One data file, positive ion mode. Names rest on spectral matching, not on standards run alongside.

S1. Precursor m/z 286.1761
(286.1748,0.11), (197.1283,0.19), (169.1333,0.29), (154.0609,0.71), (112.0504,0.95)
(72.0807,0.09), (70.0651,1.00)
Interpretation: Likely formula C13H23N3O4 ([M+H]+, ion C13H24N3O4+). Confidence 0.99. Elutes at 78 s.
Annotated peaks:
- 70.0651 = C4H8N+
- 72.0807 = C4H10N+
- 112.0504 = C4H6N3O+
- 154.0609 = C6H8N3O2+
- 169.1333 = C9H17N2O+
- 197.1283 = C10H17N2O2+
- 286.1748 = C13H24N3O4+ precursor

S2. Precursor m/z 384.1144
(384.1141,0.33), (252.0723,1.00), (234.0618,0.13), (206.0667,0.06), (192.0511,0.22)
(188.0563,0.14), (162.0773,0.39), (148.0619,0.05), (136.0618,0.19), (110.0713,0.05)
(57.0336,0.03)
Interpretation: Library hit: S-N6-succinyladenosine; C14H17N5O8; [M+H]+; O=C(O)CC(Nc1ncnc2c1ncn2C1OC(CO)C(O)C1O)C(=O)O. Isomers are not excluded. Elutes at 82 s.
Annotated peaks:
- 136.0618 = C5H6N5+ protonated adenine
- 148.0619 = C6H6N5+
- 162.0773 = C7H8N5+
- 252.0723 = C9H10N5O4+
- 384.1141 = C14H18N5O8+ precursor

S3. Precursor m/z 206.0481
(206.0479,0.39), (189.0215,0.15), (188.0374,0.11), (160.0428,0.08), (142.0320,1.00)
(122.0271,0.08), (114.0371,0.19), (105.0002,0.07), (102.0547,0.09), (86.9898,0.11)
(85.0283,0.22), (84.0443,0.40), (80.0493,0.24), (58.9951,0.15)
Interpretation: Likely formula C7H11NO4S ([M+H]+, ion C7H12NO4S+). Confidence 0.91. Elutes at 65 s.
Annotated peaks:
- 58.9951 = C2H3S+
- 80.0493 = C5H6N+
- 84.0443 = C4H6NO+
- 85.0283 = C4H5O2+
- 86.9898 = C3H3OS+
- 102.0547 = C4H8NO2+
- 105.0002 = C3H5O2S+
- 114.0371 = C5H8NS+
- 122.0271 = C3H8NO2S+
- 142.0320 = C6H8NOS+
- 160.0428 = C6H10NO2S+
- 188.0374 = C7H10NO3S+
- 189.0215 = C7H9O4S+
- 206.0479 = C7H12NO4S+ precursor
Candidates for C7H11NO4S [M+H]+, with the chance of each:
- 4-[[(1R)-1-carboxy-2-sulfanylethyl]amino]but-2-enoic acid, O=C(O)C=CCNC(CS)C(=O)O, p=17%
- O=C(O)CCC1NC(C(=O)O)CS1 (in silico), p=13%
- 4-[(2R)-2-amino-2-carboxyethyl]sulfanylbut-2-enoic acid, NC(CSCC=CC(=O)O)C(=O)O, p=4%
- not listed, p=66%

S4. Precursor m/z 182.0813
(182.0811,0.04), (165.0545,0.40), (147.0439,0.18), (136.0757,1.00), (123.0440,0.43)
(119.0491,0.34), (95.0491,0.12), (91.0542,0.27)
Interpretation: The ion is C9H12NO3+. Confidence 1.00. Elutes at 67 s.
Annotated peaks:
- 91.0542 = C7H7+
- 95.0491 = C6H7O+
- 119.0491 = C8H7O+
- 123.0440 = C7H7O2+
- 136.0757 = C8H10NO+
- 147.0439 = C9H7O2+
- 165.0545 = C9H9O3+
- 182.0811 = C9H12NO3+ precursor

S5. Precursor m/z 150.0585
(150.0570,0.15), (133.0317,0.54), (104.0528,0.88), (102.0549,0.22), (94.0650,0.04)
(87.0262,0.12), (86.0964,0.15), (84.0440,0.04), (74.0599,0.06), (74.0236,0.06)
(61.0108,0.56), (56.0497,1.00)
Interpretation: C5H11NO2S, seen as [M+H]+. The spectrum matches Methionine, CSCCC(N)C(=O)O (MSI level 2). Elutes at 67 s.
Annotated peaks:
- 56.0497 = C3H6N+
- 61.0108 = C2H5S+
- 74.0236 = C2H4NO2+
- 74.0599 = C3H8NO+
- 84.0440 = C4H6NO+
- 87.0262 = C4H7S+
- 102.0549 = C4H8NO2+
- 104.0528 = C4H10NS+
- 133.0317 = C5H9O2S+
- 150.0570 = C5H12NO2S+ precursor

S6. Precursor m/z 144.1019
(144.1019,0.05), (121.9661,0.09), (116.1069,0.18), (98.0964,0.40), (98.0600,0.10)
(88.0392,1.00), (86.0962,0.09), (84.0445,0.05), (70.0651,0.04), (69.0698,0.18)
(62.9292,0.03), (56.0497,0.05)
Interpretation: The ion is C7H14NO2+. Confidence 0.98. Elutes at 74 s.
Annotated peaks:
- 56.0497 = C3H6N+
- 69.0698 = C5H9+
- 70.0651 = C4H8N+
- 84.0445 = C4H6NO+
- 86.0962 = C5H12N+
- 88.0392 = C3H6NO2+
- 98.0600 = C5H8NO+
- 98.0964 = C6H12N+
- 116.1069 = C6H14NO+
- 144.1019 = C7H14NO2+ precursor

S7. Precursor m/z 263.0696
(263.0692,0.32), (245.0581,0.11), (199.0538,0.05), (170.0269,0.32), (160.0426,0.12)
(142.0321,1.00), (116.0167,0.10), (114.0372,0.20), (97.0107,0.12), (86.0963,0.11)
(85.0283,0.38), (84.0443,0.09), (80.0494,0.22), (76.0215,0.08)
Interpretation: The ion is C9H15N2O5S+. Confidence 0.99. Elutes at 74 s.
Annotated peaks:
- 76.0215 = C2H6NS+
- 80.0494 = C5H6N+
- 84.0443 = C4H6NO+
- 85.0283 = C4H5O2+
- 86.0963 = C5H12N+
- 97.0107 = C5H5S+
- 114.0372 = C5H8NS+
- 116.0167 = C4H6NOS+
- 142.0321 = C6H8NOS+
- 160.0426 = C6H10NO2S+
- 170.0269 = C7H8NO2S+
- 199.0538 = C8H11N2O2S+
- 245.0581 = C9H13N2O4S+
- 263.0692 = C9H15N2O5S+ precursor
Candidates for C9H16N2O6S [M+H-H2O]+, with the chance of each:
- O=C(O)CCC(O)NC(CS)C(=O)NCC(=O)O (in silico), p=16%
- not listed, p=84%

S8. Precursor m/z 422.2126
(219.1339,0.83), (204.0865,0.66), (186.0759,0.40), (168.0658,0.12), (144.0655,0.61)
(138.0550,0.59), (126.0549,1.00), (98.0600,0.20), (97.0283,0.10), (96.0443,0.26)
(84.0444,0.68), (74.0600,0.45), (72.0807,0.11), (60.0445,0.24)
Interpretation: Likely formula C17H31N3O9 ([M+H]+, ion C17H32N3O9+). Confidence 0.91. Elutes at 67 s.
Annotated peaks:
- 60.0445 = C2H6NO+
- 72.0807 = C4H10N+
- 74.0600 = C3H8NO+
- 84.0444 = C4H6NO+
- 96.0443 = C5H6NO+
- 97.0283 = C5H5O2+
- 98.0600 = C5H8NO+
- 126.0549 = C6H8NO2+
- 138.0550 = C7H8NO2+
- 144.0655 = C6H10NO3+
- 168.0658 = C8H10NO3+
- 186.0759 = C8H12NO4+
- 204.0865 = C8H14NO5+
- 219.1339 = C9H19N2O4+
Candidates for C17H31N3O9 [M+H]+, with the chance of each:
- CC(=O)NC1C(OC(C)C(N)C(=O)NC(C(=O)O)C(C)C)OC(CO)C(O)C1O (in silico), p=17%
- not listed, p=83%

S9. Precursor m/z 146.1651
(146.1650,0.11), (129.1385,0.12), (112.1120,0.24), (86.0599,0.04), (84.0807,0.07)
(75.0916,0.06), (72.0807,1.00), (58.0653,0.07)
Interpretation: [M+H]+, C7H19N3, NCCCCNCCCN, spermidine [level 2]. Elutes at 65 s.
Annotated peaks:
- 58.0653 = C3H8N+
- 72.0807 = C4H10N+
- 75.0916 = C3H11N2+
- 129.1385 = C7H17N2+
- 146.1650 = C7H20N3+ precursor

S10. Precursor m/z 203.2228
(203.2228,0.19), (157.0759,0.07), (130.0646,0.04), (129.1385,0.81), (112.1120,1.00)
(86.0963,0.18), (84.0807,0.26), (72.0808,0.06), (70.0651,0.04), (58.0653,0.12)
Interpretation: [M+H]+, C10H26N4, NCCCNCCCCNCCCN, Spermine [level 2] Isomers are not excluded. Elutes at 66 s.
Annotated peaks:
- 58.0653 = C3H8N+
- 70.0651 = C4H8N+
- 72.0808 = C4H10N+
- 84.0807 = C5H10N+
- 129.1385 = C7H17N2+
- 203.2228 = C10H27N4+ precursor

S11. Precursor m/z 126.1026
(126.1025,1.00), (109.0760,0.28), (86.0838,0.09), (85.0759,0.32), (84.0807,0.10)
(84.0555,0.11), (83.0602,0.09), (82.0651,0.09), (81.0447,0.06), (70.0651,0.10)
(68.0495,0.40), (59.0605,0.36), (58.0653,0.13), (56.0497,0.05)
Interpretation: The ion is C6H12N3+. Confidence 1.00. Elutes at 62 s.
Annotated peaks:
- 56.0497 = C3H6N+
- 58.0653 = C3H8N+
- 59.0605 = C2H7N2+
- 68.0495 = C4H6N+
- 70.0651 = C4H8N+
- 81.0447 = C4H5N2+
- 82.0651 = C5H8N+
- 83.0602 = C4H7N2+
- 84.0555 = C3H6N3+
- 84.0807 = C5H10N+
- 85.0759 = C4H9N2+
- 109.0760 = C6H9N2+
- 126.1025 = C6H12N3+ precursor

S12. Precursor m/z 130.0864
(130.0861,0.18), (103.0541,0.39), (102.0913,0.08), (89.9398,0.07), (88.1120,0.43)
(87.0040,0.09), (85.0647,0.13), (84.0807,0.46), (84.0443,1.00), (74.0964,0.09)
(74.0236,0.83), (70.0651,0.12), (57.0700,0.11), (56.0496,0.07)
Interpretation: The ion is C6H12NO2+. Possibly formed in the source. Confidence 1.00. Elutes at 87 s.
Annotated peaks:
- 56.0496 = C3H6N+
- 57.0700 = C4H9+
- 70.0651 = C4H8N+
- 74.0236 = C2H4NO2+
- 74.0964 = C4H12N+
- 84.0443 = C4H6NO+
- 84.0807 = C5H10N+
- 85.0647 = C5H9O+
- 102.0913 = C5H12NO+
- 130.0861 = C6H12NO2+ precursor

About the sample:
Species: Mus musculus
Acquired on: Q Exactive
Title: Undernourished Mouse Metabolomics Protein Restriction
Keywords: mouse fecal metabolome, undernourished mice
